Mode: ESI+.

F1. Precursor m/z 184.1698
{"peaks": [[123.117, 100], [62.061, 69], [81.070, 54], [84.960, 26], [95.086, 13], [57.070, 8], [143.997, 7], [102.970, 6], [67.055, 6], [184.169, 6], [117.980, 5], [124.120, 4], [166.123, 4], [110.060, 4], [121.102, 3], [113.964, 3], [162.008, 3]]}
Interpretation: Composition C11H22NO+; not identified further. Estimated probability 0.99. RT 2.0 min.
Assigned peaks: 57.070: C4H9+; 62.061: C2H8NO+; 67.055: C5H7+; 81.070: C6H9+; 95.086: C7H11+ loss of C4H11NO; 123.117: C9H15+ loss of C2H7NO; 184.169: precursor

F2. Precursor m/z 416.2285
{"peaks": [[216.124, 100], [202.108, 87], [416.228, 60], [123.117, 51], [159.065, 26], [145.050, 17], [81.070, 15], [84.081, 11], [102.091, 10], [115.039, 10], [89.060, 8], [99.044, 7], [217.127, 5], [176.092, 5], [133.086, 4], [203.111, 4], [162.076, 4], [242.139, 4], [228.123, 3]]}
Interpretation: C20H34NO8+; most likely C20H33NO8 as [M+H]+. No structure assigned. Estimated probability 0.96. RT 1.9 min.
Assigned peaks: 81.070: C6H9+; 84.081: C5H10N+; 89.060: C4H9O2+; 99.044: C5H7O2+; 102.091: C5H12NO+; 115.039: C5H7O3+; 123.117: C9H15+; 133.086: C6H13O3+; 145.050: C6H9O4+; 159.065: C7H11O4+; 162.076: C6H12NO4+; 176.092: C7H14NO4+; 202.108: C9H16NO4+; 216.124: C10H18NO4+; 242.139: C12H20NO4+; 416.228: precursor

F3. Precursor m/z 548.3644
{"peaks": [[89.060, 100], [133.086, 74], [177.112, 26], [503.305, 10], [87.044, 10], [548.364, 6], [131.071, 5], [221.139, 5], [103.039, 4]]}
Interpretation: C24H54NO12+; most likely C24H50O12 as [M+NH4]+. No structure assigned. Likely class: Organooxygen compounds. Estimated probability 0.95. RT 2.0 min.
Assigned peaks: 87.044: C4H7O2+; 89.060: C4H9O2+; 103.039: C4H7O3+; 131.071: C6H11O3+; 133.086: C6H13O3+; 177.112: C8H17O4+; 221.139: C10H21O5+; 503.305: C22H47O12+ loss of C2H7N; 548.364: precursor
Structure candidates for C24H50O12 [M+NH4]+, most likely first: 13% CCOCCOCCOCCOCCOCCOCCOCCOCCOCCOCCOCCO (in silico); 87% something else

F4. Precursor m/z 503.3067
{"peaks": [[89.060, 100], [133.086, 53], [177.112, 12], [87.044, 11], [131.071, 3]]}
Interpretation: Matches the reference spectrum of undecaethylene glycol. Formula C22H46O12, ion [M+H]+, structure OCCOCCOCCOCCOCCOCCOCCOCCOCCOCCOCCO. Class: Organic oxygen compounds / Organooxygen compounds. RT 2.0 min.
Assigned peaks: 87.044: C4H7O2+; 89.060: C4H9O2+ (piece *CCOCCO); 131.071: C6H11O3+; 133.086: C6H13O3+ (piece *CCOCCOCCO); 177.112: C8H17O4+ (piece *CCOCCOCCOCCO)

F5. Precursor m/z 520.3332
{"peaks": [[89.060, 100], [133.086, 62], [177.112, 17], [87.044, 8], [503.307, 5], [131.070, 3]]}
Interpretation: undecaethylene glycol, C22H46O12, [M+NH4]+, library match (level 2). SMILES OCCOCCOCCOCCOCCOCCOCCOCCOCCOCCOCCO. Belongs to Organooxygen compounds. RT 2.0 min.
Assigned peaks: 87.044: C4H7O2+; 89.060: C4H9O2+ (piece *CCOCCO); 131.070: C6H11O3+; 133.086: C6H13O3+ (piece *CCOCCOCCO); 177.112: C8H17O4+ (piece *CCOCCOCCOCCO); 503.307: C22H47O12+ loss of NH3

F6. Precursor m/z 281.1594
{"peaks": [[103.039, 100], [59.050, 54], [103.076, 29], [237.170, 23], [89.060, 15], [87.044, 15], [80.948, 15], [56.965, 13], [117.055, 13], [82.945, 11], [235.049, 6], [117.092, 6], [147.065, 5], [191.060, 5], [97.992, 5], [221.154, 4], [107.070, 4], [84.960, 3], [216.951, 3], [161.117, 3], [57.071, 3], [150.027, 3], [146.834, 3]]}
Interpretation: C12H25O7+; most likely C12H24O7 as [M+H]+. No structure assigned. Likely class: Carboxylic acids and derivatives. Estimated probability 0.95. RT 1.9 min.
Assigned peaks: 59.050: C3H7O+; 87.044: C4H7O2+; 89.060: C4H9O2+; 103.039: C4H7O3+; 103.076: C5H11O2+; 117.055: C5H9O3+; 117.092: C6H13O2+; 147.065: C6H11O4+; 237.170: C11H25O5+ loss of CO2
Structure candidates for C12H24O7 [M+H]+, most likely first: 21% COCCOCCOCCOCCOCC(=O)OC; 6% COCCOCCOCCOCC(=O)OCCOC (in silico); 73% something else

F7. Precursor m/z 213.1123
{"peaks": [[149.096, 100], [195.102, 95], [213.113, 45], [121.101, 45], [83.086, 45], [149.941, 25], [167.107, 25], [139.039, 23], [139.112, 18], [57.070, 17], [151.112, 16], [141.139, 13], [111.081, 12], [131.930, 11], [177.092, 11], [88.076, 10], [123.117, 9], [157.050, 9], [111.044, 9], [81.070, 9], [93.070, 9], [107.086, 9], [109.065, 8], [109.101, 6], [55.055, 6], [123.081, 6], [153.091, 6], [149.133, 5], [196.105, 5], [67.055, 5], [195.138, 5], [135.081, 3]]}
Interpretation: Composition C11H17O4+; not identified further. Estimated probability 1.00. RT 2.0 min.
Assigned peaks: 55.055: C4H7+; 57.070: C4H9+; 67.055: C5H7+; 81.070: C6H9+; 83.086: C6H11+; 93.070: C7H9+; 107.086: C8H11+; 109.065: C7H9O+; 109.101: C8H13+; 111.044: C6H7O2+; 111.081: C7H11O+; 121.101: C9H13+ loss of C2H4O4; 123.081: C8H11O+ loss of C3H6O3; 123.117: C9H15+ loss of C2H2O4; 139.039: C7H7O3+ loss of C4H10O; 139.112: C9H15O+ loss of C2H2O3; 149.096: C10H13O+ loss of CH2O2 + H2O; 151.112: C10H15O+ loss of CH2O3; 153.091: C9H13O2+ loss of C2H4O2; 157.050: C7H9O4+ loss of C4H8; 167.107: C10H15O2+ loss of CH2O2; 177.092: C11H13O2+ loss of 2 H2O; 195.102: C11H15O3+ loss of H2O; 213.113: precursor

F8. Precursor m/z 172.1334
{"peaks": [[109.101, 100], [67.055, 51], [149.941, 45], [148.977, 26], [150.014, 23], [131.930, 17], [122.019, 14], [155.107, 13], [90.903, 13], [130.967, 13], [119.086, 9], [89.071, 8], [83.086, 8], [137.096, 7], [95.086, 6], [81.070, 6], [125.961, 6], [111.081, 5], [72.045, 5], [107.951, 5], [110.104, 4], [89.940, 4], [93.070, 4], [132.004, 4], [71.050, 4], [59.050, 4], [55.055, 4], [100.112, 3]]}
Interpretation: C9H18NO2+; most likely C9H14O2 as [M+NH4]+. No structure assigned. Estimated probability 0.93. RT 2.0 min.
Assigned peaks: 67.055: C5H7+; 81.070: C6H9+ loss of C3H9NO2; 83.086: C6H11+ loss of C3H7NO2; 93.070: C7H9+ loss of C2H9NO2; 95.086: C7H11+ loss of C2H7NO2; 109.101: C8H13+ loss of CH5NO2; 111.081: C7H11O+ loss of C2H7NO; 119.086: C9H11+ loss of 2 H2O + NH3; 137.096: C9H13O+ loss of H2O + NH3; 155.107: C9H15O2+ loss of NH3

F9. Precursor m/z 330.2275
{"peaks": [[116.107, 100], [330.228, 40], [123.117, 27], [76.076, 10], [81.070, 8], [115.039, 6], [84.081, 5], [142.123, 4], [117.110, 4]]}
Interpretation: C17H32NO5+; most likely C17H31NO5 as [M+H]+. No structure assigned. Likely class: Fatty Acyls. Estimated probability 0.97. RT 1.9 min.
Assigned peaks: 76.076: C3H10NO+; 81.070: C6H9+; 84.081: C5H10N+; 115.039: C5H7O3+; 116.107: C6H14NO+; 123.117: C9H15+; 330.228: precursor
Structure candidates for C17H31NO5 [M+H]+, most likely first: 9% COCCN1C(C)(C)CC(OC(=O)CCCC(=O)O)CC1(C)C (in silico); 6% COCCN1C(C)(C)CC(OC(=O)CCC(=O)OC)CC1(C)C (in silico); 85% something else

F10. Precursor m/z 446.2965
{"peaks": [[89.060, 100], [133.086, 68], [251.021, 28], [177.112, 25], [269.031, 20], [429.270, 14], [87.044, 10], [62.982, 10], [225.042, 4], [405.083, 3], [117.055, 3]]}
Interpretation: C19H44NO10+; most likely C19H40O10 as [M+NH4]+. No structure assigned. Likely class: Organooxygen compounds. Estimated probability 0.99. RT 2.1 min.
Assigned peaks: 87.044: C4H7O2+; 89.060: C4H9O2+; 133.086: C6H13O3+; 177.112: C8H17O4+; 429.270: C19H41O10+ loss of NH3
Structure candidates for C19H40O10 [M+NH4]+, most likely first: 29% nonaethylene glycol monomethyl ether, COCCOCCOCCOCCOCCOCCOCCOCCOCCO; 71% something else

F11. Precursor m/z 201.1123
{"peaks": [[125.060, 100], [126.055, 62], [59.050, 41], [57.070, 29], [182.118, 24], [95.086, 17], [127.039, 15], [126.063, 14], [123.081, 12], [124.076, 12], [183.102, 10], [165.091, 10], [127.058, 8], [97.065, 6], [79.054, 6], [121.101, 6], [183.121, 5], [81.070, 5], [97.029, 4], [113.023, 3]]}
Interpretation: C10H17O4+; most likely C10H16O4 as [M+H]+. No structure assigned. Estimated probability 0.91. RT 1.9 min.
Assigned peaks: 57.070: C4H9+; 59.050: C3H7O+; 79.054: C6H7+; 81.070: C6H9+; 95.086: C7H11+; 97.029: C5H5O2+; 97.065: C6H9O+; 121.101: C9H13+ loss of CH4O4; 123.081: C8H11O+ loss of C2H6O3; 125.060: C7H9O2+ loss of C3H8O2; 127.039: C6H7O3+ loss of C4H10O; 165.091: C10H13O2+ loss of 2 H2O; 183.102: C10H15O3+ loss of H2O

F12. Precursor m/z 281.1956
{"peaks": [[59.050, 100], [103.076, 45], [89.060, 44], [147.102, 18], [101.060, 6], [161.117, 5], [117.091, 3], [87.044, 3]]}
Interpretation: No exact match. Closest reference: 2,5,8,11,14-Pentaoxahexadecan-16-ol, COCCOCCOCCOCCOCCO ([M+H]+ 253.1646), shifted by +28.0313 (+C2H4). So [M+H]+ of C13H28O6. The link is tentative. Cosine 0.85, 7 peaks. RT 2.0 min.
Assigned peaks: 59.050: C3H7O+; 87.044: C4H7O2+; 89.060: C4H9O2+; 103.076: C5H11O2+; 117.091: C6H13O2+; 147.102: C7H15O3+; 161.117: C8H17O3+

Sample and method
Source given for the study: environmental samples
Instrument: Q Exactive
Study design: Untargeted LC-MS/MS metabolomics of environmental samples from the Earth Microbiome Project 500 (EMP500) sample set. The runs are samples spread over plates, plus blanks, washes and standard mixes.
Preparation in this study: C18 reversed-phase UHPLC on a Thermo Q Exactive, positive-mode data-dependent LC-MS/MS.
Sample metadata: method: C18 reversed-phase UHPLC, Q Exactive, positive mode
Project: EMP 500 Metabolomics
Keywords: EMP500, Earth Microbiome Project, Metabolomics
